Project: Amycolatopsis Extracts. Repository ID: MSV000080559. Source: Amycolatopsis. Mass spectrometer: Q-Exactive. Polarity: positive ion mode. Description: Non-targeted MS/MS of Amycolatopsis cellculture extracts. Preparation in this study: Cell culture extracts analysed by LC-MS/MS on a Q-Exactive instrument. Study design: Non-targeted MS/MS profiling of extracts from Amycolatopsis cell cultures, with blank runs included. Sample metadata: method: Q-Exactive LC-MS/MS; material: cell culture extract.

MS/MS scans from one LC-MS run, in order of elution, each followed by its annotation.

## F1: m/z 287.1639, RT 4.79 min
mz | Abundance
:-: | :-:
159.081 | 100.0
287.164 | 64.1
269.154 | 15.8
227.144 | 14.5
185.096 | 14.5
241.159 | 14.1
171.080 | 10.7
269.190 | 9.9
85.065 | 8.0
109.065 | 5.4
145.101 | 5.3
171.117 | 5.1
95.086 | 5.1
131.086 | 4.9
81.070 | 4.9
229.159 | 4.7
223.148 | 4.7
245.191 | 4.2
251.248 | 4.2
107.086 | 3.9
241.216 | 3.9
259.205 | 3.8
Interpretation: Ion formula C18H23O3+; adduct and structure open.
Peaks: 81.070 = C6H9+; 85.065 = C5H9O+; 95.086 = C7H11+; 109.065 = C7H9O+; 131.086 = C10H11+; 145.101 = C11H13+; 159.081 = C11H11O+; 171.080 = C12H11O+; 171.117 = C13H15+; 185.096 = C13H13O+; 223.148 = C17H19+ (loss of CH2O2 + H2O); 227.144 = C16H19O+ (loss of C2H4O2); 229.159 = C16H21O+ (loss of C2H2O2); 241.159 = C17H21O+ (loss of CH2O2); 269.154 = C18H21O2+ (loss of H2O); 287.164 = precursor

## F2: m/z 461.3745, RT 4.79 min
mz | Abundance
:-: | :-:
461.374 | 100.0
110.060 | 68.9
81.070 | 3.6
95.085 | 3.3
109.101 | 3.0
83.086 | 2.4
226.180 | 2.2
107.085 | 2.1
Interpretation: Best ion formula, uncertain: C28H49N2O3+.
Candidates for C28H48N2O3 [M+H]+, with the chance of each: N-[2-(4-hydroxyanilino)-2-oxoethyl]icosanamide, CCCCCCCCCCCCCCCCCCCC(=O)NCC(=O)Nc1ccc(O)cc1 (0.06); CCCCCCCCCCCCCC=CC(O)C(COCc1ccncc1)NC(=O)C(C)C (0.06); other (0.88)
Peaks: 81.070 = C6H9+; 95.085 = C7H11+; 109.101 = C8H13+; 110.060 = C6H8NO+; 461.374 = precursor

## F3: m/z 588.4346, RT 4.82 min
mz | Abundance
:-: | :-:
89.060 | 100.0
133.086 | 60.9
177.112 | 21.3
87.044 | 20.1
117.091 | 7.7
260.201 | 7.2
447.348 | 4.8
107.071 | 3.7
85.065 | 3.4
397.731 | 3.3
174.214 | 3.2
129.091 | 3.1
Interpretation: Ion C28H62NO11+, likely [M+NH4]+ of C28H58O11; structure open. Class: Organooxygen compounds.
Candidates for C28H58O11 [M+NH4]+, with the chance of each: CCCCCCCCOCCOCCOCCOCCOCCOCCOCCOCCOCCOCCO (0.35); CCCCC(CC)COCCOCCOCCOCCOCCOCCOCCOCCOCCOCCO (0.07); other (0.58)
Peaks: 87.044 = C4H7O2+; 89.060 = C4H9O2+; 117.091 = C6H13O2+; 133.086 = C6H13O3+; 177.112 = C8H17O4+; 260.201 = C17H26NO+

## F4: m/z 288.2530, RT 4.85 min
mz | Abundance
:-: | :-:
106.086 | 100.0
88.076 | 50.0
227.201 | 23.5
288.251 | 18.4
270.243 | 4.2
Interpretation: [M+H]+ of C16H33NO3: Lauryl diethanolamide, CCCCCCCCCCCC(=O)N(CCO)CCO, or an isomer much like it. Class: Fatty Acyls.
Candidates for C16H33NO3 [M+H]+, with the chance of each: Lauryl diethanolamide, CCCCCCCCCCCC(=O)N(CCO)CCO (0.16); other (0.84)
Peaks: 88.076 = C4H10NO+; 106.086 = C4H12NO2+; 227.201 = C14H27O2+ (loss of C2H7NO); 270.243 = C16H32NO2+ (loss of H2O); 288.251 = precursor

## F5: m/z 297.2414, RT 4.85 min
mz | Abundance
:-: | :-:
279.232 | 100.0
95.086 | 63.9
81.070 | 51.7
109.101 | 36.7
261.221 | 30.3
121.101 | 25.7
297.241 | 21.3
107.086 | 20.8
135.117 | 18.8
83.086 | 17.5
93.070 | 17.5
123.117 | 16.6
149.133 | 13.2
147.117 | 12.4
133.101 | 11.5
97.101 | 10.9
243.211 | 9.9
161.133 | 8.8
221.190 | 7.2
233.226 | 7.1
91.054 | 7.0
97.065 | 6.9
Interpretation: Ion formula C18H33O3+; adduct and structure open.
Peaks: 81.070 = C6H9+; 83.086 = C6H11+; 91.054 = C7H7+; 93.070 = C7H9+; 95.086 = C7H11+; 97.065 = C6H9O+; 97.101 = C7H13+; 107.086 = C8H11+; 109.101 = C8H13+; 121.101 = C9H13+; 123.117 = C9H15+; 133.101 = C10H13+; 135.117 = C10H15+; 147.117 = C11H15+; 149.133 = C11H17+; 161.133 = C12H17+; 221.190 = C15H25O+ (loss of C3H8O2); 233.226 = C17H29+ (loss of CH2O2 + H2O); 243.211 = C18H27+ (loss of 3 H2O); 261.221 = C18H29O+ (loss of 2 H2O); 279.232 = C18H31O2+ (loss of H2O); 297.241 = precursor

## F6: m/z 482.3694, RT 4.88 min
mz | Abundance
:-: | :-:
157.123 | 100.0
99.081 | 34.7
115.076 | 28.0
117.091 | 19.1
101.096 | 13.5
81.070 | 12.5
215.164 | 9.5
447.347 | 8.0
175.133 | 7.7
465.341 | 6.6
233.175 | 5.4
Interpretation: Ion C24H52NO8+, likely [M+NH4]+ of C24H48O8; structure open.
Candidates for C24H48O8 [M+NH4]+, with the chance of each: C=CCOCC(C)OCC(C)OCC(C)OCC(C)OCC(C)OCC(C)OCC(C)O (in silico) (0.16); 1,5,9,13,17,21,25,29-octaoxacyclodotriacontane, C1COCCCOCCCOCCCOCCCOCCCOCCCOCCCOC1 (0.05); CCC(C)(C)C(=O)OCCCOCCCOCCCOCCCOCCCOCCCO (0.05); other (0.74)
Peaks: 81.070 = C6H9+; 99.081 = C6H11O+; 101.096 = C6H13O+; 115.076 = C6H11O2+; 117.091 = C6H13O2+; 157.123 = C9H17O2+; 175.133 = C9H19O3+; 215.164 = C12H23O3+; 233.175 = C12H25O4+; 465.341 = C24H49O8+ (loss of NH3)

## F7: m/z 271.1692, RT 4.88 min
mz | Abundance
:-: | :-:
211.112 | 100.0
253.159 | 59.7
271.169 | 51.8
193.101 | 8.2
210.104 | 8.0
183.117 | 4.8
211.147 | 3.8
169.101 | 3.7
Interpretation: Ion C18H23O2+, likely [M+H]+ of C18H22O2; structure open.
Peaks: 183.117 = C14H15+ (loss of C4H8O2); 193.101 = C15H13+ (loss of C3H10O2); 211.112 = C15H15O+ (loss of C3H8O); 253.159 = C18H21O+ (loss of H2O); 271.169 = precursor

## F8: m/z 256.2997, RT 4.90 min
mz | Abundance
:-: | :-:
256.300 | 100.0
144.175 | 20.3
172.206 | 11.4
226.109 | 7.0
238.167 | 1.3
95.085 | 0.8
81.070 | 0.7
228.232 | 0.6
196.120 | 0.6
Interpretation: Ion formula C17H38N+; adduct and structure open. Class: Organonitrogen compounds.
Peaks: 144.175 = C9H22N+; 172.206 = C11H26N+ (loss of C6H12); 256.300 = precursor

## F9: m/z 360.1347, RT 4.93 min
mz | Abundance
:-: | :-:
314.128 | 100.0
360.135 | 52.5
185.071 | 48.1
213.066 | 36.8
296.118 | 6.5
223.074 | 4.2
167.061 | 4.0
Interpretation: Ion formula C21H18N3O3+; adduct and structure open.
Peaks: 185.071 = C11H9N2O+; 213.066 = C12H9N2O2+; 296.118 = C20H14N3+ (loss of CH2O2 + H2O); 314.128 = C20H16N3O+ (loss of CH2O2); 360.135 = precursor

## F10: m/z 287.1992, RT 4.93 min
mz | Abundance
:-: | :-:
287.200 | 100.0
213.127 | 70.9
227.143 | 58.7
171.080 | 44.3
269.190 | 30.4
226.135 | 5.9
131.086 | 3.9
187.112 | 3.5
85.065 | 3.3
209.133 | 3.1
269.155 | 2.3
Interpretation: Ion C19H27O2+, likely [M+H]+ of C19H26O2; structure open.
Candidates for C19H26O2 [M+H]+, with the chance of each: 19-Nor-4-hydroxyabieta-8,11,13-trien-7-one, CC(C)c1ccc2c(c1)C(=O)CC1C(C)(O)CCCC21C (0.40); 1,12-dihydroxy-20-norabieta-5(10),8,11,13-tetraene, CC(C)c1cc2c(cc1O)C1=C(CC2)C(C)(C)CCC1O (0.10); COc1cc2c(cc1C(C)C)C=C1C(C)(O)CCCC12C (0.06); other (0.44)
Peaks: 85.065 = C5H9O+; 131.086 = C10H11+; 171.080 = C12H11O+; 187.112 = C13H15O+; 209.133 = C16H17+ (loss of C3H10O2); 213.127 = C15H17O+ (loss of C4H10O); 227.143 = C16H19O+ (loss of C3H8O); 269.190 = C19H25O+ (loss of H2O); 287.200 = precursor

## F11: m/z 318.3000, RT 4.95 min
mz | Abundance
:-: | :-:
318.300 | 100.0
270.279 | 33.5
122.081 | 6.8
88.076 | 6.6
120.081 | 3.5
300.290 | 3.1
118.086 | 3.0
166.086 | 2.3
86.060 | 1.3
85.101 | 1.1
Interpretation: Ion formula C18H40NO3+; adduct and structure open.
Candidates for C18H39NO3 [M+H]+, with the chance of each: N,N-bis(2-hydroxyethyl)tetradecan-1-amine oxide, CCCCCCCCCCCCCC[N+]([O-])(CCO)CCO (0.27); other (0.73)
Peaks: 88.076 = C4H10NO+; 118.086 = C5H12NO2+; 122.081 = C4H12NO3+; 270.279 = C17H36NO+ (loss of CH4O2); 300.290 = C18H38NO2+ (loss of H2O); 318.300 = precursor

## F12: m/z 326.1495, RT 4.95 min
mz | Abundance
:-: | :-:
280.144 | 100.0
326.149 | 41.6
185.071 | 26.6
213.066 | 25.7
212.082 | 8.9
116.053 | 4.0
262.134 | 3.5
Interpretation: Ion C18H20N3O3+, likely [M+H]+ of C18H19N3O3; structure open.
Candidates for C18H19N3O3 [M+H]+, with the chance of each: CCC(C)C(NC(=O)c1cc2c(cn1)[nH]c1ccccc12)C(=O)O (0.05); CC(C)CC(NC(=O)c1nccc2c1[nH]c1ccccc12)C(=O)O (in silico) (0.04); CC(C)CC(NC(=O)c1cc2c(cn1)[nH]c1ccccc12)C(=O)O (0.03); other (0.88)
Peaks: 185.071 = C11H9N2O+; 212.082 = C12H10N3O+; 213.066 = C12H9N2O2+; 280.144 = C17H18N3O+ (loss of CH2O2); 326.149 = precursor

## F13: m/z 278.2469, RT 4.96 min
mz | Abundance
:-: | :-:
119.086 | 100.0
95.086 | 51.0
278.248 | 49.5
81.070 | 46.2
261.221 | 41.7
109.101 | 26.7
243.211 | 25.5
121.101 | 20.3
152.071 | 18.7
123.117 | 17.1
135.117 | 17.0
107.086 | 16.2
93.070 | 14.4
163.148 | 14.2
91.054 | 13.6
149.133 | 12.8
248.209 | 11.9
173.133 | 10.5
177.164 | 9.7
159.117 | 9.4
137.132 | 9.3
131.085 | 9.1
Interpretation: Ion formula C18H32NO+; adduct and structure open.
Peaks: 81.070 = C6H9+; 91.054 = C7H7+; 93.070 = C7H9+; 95.086 = C7H11+; 107.086 = C8H11+; 109.101 = C8H13+; 119.086 = C9H11+; 121.101 = C9H13+; 123.117 = C9H15+; 131.085 = C10H11+; 135.117 = C10H15+; 137.132 = C10H17+; 149.133 = C11H17+; 163.148 = C12H19+; 177.164 = C13H21+; 243.211 = C18H27+ (loss of H2O + NH3); 261.221 = C18H29O+ (loss of NH3); 278.248 = precursor

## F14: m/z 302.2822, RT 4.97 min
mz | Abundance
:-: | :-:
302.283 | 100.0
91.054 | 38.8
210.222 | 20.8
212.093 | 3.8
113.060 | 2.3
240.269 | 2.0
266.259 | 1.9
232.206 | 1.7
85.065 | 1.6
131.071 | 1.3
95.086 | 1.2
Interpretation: Unknown.

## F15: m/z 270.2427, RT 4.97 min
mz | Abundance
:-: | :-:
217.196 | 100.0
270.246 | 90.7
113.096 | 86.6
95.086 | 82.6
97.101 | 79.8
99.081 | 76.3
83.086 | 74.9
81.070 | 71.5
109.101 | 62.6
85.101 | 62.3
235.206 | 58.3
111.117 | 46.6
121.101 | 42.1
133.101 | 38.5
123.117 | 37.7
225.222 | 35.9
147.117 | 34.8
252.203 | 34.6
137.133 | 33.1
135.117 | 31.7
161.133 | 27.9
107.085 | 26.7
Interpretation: Unassigned.

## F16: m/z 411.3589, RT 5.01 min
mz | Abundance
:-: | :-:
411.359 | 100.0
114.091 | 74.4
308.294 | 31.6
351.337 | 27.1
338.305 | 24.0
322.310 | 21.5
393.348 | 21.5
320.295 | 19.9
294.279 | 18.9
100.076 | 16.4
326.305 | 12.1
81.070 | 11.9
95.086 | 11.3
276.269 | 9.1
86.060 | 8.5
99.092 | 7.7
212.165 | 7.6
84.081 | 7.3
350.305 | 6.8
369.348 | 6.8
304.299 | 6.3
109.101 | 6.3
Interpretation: Ion C24H47N2O3+, likely [M+H]+ of C24H46N2O3; structure open.
Peaks: 81.070 = C6H9+; 84.081 = C5H10N+; 86.060 = C4H8NO+; 95.086 = C7H11+; 99.092 = C5H11N2+; 100.076 = C5H10NO+; 109.101 = C8H13+; 114.091 = C6H12NO+; 212.165 = C12H22NO2+; 276.269 = C19H34N+; 294.279 = C19H36NO+; 304.299 = C21H38N+; 308.294 = C20H38NO+; 320.295 = C21H38NO+ (loss of C3H9NO2); 322.310 = C21H40NO+ (loss of C3H7NO2); 326.305 = C20H40NO2+ (loss of C4H7NO); 338.305 = C21H40NO2+ (loss of C3H7NO); 350.305 = C22H40NO2+ (loss of C2H7NO); 351.337 = C22H43N2O+ (loss of C2H4O2); 369.348 = C22H45N2O2+ (loss of C2H2O); 393.348 = C24H45N2O2+ (loss of H2O); 411.359 = precursor

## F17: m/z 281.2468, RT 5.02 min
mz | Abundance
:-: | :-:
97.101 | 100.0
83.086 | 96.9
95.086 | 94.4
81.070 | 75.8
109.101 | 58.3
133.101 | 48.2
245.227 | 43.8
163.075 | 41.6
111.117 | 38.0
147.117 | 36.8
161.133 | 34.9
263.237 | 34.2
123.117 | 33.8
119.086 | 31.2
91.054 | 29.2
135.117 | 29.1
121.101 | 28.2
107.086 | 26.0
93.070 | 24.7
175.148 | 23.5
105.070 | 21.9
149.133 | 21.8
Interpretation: Ion formula C18H33O2+; adduct and structure open.
Peaks: 81.070 = C6H9+; 83.086 = C6H11+; 91.054 = C7H7+; 93.070 = C7H9+; 95.086 = C7H11+; 97.101 = C7H13+; 105.070 = C8H9+; 107.086 = C8H11+; 109.101 = C8H13+; 111.117 = C8H15+; 119.086 = C9H11+; 121.101 = C9H13+; 123.117 = C9H15+; 133.101 = C10H13+; 135.117 = C10H15+; 147.117 = C11H15+; 149.133 = C11H17+; 245.227 = C18H29+ (loss of 2 H2O); 263.237 = C18H31O+ (loss of H2O)

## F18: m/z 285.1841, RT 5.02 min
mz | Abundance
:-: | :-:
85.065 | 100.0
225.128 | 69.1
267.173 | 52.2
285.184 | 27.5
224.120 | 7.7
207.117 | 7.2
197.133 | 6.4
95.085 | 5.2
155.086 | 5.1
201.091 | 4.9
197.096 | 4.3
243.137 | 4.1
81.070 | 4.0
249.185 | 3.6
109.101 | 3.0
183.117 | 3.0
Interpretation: Ion formula C19H25O2+; adduct and structure open.
Peaks: 85.065 = C5H9O+; 95.085 = C7H11+; 155.086 = C12H11+; 197.096 = C14H13O+ (loss of C5H12O); 197.133 = C15H17+ (loss of C4H8O2); 201.091 = C13H13O2+ (loss of C6H12); 207.117 = C16H15+ (loss of C3H10O2); 225.128 = C16H17O+ (loss of C3H8O); 243.137 = C16H19O2+ (loss of C3H6); 267.173 = C19H23O+ (loss of H2O); 285.184 = precursor

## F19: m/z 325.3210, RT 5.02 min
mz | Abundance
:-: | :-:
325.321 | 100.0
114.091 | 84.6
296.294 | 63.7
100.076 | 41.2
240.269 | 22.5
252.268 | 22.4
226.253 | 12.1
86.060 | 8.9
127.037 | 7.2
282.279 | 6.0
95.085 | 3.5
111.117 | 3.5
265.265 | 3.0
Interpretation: Ion formula C20H41N2O+; adduct and structure open.
Peaks: 86.060 = C4H8NO+; 95.085 = C7H11+; 100.076 = C5H10NO+; 111.117 = C8H15+; 114.091 = C6H12NO+; 226.253 = C15H32N+ (loss of C5H9NO); 240.269 = C16H34N+ (loss of C4H7NO); 252.268 = C17H34N+ (loss of C3H7NO); 282.279 = C18H36NO+ (loss of C2H5N); 296.294 = C19H38NO+ (loss of CH3N); 325.321 = precursor

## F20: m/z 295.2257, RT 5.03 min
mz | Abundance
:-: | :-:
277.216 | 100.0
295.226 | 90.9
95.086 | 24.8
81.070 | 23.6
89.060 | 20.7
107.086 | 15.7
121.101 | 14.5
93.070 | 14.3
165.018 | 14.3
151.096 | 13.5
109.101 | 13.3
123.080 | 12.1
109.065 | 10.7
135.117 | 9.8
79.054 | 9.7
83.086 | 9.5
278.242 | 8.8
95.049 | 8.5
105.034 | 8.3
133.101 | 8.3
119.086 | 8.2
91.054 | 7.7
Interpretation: Ion C18H31O3+, likely [M+H]+ of C18H30O3; structure open.
Peaks: 79.054 = C6H7+; 81.070 = C6H9+; 83.086 = C6H11+; 91.054 = C7H7+; 93.070 = C7H9+; 95.049 = C6H7O+; 95.086 = C7H11+; 105.034 = C7H5O+; 107.086 = C8H11+; 109.065 = C7H9O+; 109.101 = C8H13+; 119.086 = C9H11+; 121.101 = C9H13+; 123.080 = C8H11O+; 133.101 = C10H13+; 135.117 = C10H15+; 277.216 = C18H29O2+ (loss of H2O); 295.226 = precursor

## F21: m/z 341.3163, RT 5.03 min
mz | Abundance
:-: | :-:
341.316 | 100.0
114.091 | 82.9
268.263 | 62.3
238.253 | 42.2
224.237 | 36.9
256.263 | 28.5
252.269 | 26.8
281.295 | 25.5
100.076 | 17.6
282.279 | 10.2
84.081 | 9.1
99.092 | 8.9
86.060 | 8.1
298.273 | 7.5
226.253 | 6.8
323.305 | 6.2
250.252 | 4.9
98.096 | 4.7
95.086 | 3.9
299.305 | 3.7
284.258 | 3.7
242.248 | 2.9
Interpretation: Ion C20H41N2O2+, likely [M+H]+ of C20H40N2O2; structure open.
Peaks: 84.081 = C5H10N+; 86.060 = C4H8NO+; 95.086 = C7H11+; 98.096 = C6H12N+; 99.092 = C5H11N2+; 100.076 = C5H10NO+; 114.091 = C6H12NO+; 224.237 = C15H30N+; 226.253 = C15H32N+; 238.253 = C16H32N+; 250.252 = C17H32N+ (loss of C3H9NO2); 252.269 = C17H34N+ (loss of C3H7NO2); 256.263 = C16H34NO+ (loss of C4H7NO); 268.263 = C17H34NO+ (loss of C3H7NO); 281.295 = C18H37N2+ (loss of C2H4O2); 282.279 = C18H36NO+ (loss of C2H5NO); 284.258 = C17H34NO2+ (loss of C3H7N); 298.273 = C18H36NO2+ (loss of C2H5N); 299.305 = C18H39N2O+ (loss of C2H2O); 323.305 = C20H39N2O+ (loss of H2O); 341.316 = precursor

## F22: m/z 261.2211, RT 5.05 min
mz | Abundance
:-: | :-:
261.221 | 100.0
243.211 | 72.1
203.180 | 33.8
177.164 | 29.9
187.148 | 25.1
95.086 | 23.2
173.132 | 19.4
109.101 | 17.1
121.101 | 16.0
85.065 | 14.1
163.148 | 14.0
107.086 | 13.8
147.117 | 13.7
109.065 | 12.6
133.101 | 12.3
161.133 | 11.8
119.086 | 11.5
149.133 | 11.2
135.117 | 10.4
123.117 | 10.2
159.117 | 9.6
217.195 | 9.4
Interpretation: Ion formula C18H29O+; adduct and structure open.
Peaks: 85.065 = C5H9O+; 95.086 = C7H11+; 107.086 = C8H11+; 109.065 = C7H9O+; 109.101 = C8H13+; 119.086 = C9H11+; 121.101 = C9H13+; 123.117 = C9H15+; 133.101 = C10H13+; 135.117 = C10H15+; 147.117 = C11H15+; 149.133 = C11H17+; 159.117 = C12H15+; 161.133 = C12H17+; 163.148 = C12H19+ (loss of C6H10O); 173.132 = C13H17+ (loss of C5H12O); 177.164 = C13H21+ (loss of C5H8O); 187.148 = C14H19+ (loss of C4H10O); 203.180 = C15H23+ (loss of C3H6O); 217.195 = C16H25+ (loss of C2H4O); 243.211 = C18H27+ (loss of H2O); 261.221 = precursor

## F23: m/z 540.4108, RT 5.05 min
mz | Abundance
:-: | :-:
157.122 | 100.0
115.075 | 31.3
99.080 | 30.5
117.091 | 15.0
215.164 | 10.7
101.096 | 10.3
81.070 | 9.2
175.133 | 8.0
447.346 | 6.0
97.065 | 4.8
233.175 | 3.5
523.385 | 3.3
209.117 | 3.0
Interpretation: Ion C27H58NO9+, likely [M+NH4]+ of C27H54O9; structure open. Class: Organooxygen compounds.
Candidates for C27H54O9 [M+NH4]+, with the chance of each: C=CCOCC(C)OCC(C)OCC(C)OCC(C)OCC(C)OCC(C)OCC(C)OCC(C)O (in silico) (0.20); other (0.80)
Peaks: 81.070 = C6H9+; 97.065 = C6H9O+; 99.080 = C6H11O+; 101.096 = C6H13O+; 115.075 = C6H11O2+; 117.091 = C6H13O2+; 157.122 = C9H17O2+; 175.133 = C9H19O3+; 215.164 = C12H23O3+

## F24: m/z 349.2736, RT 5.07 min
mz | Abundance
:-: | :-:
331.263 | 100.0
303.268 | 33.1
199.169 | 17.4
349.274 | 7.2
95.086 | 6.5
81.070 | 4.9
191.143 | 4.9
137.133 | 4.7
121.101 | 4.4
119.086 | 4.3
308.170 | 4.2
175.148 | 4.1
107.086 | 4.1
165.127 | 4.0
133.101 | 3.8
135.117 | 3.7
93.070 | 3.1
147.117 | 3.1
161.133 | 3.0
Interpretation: Ion formula C22H37O3+; adduct and structure open.
Candidates for C22H36O3 [M+H]+, with the chance of each: CC=Cc1oc(CCCCCCCCCCCCC(=O)O)c(C)c1C (in silico) (0.06); CCCC=Cc1oc(CCCCCCCCCCC(=O)O)c(C)c1C (0.06); other (0.88)
Peaks: 81.070 = C6H9+; 95.086 = C7H11+; 107.086 = C8H11+; 119.086 = C9H11+; 121.101 = C9H13+; 137.133 = C10H17+; 165.127 = C11H17O+; 175.148 = C13H19+; 191.143 = C13H19O+; 199.169 = C12H23O2+; 303.268 = C21H35O+ (loss of CH2O2); 331.263 = C22H35O2+ (loss of H2O); 349.274 = precursor

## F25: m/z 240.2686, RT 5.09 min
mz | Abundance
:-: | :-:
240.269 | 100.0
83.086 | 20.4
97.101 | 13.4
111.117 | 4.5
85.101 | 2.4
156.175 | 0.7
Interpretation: Ion formula C16H34N+; adduct and structure open. Possibly an in-source product of F19.
Peaks: 83.086 = C6H11+; 85.101 = C6H13+; 97.101 = C7H13+; 111.117 = C8H15+; 240.269 = precursor
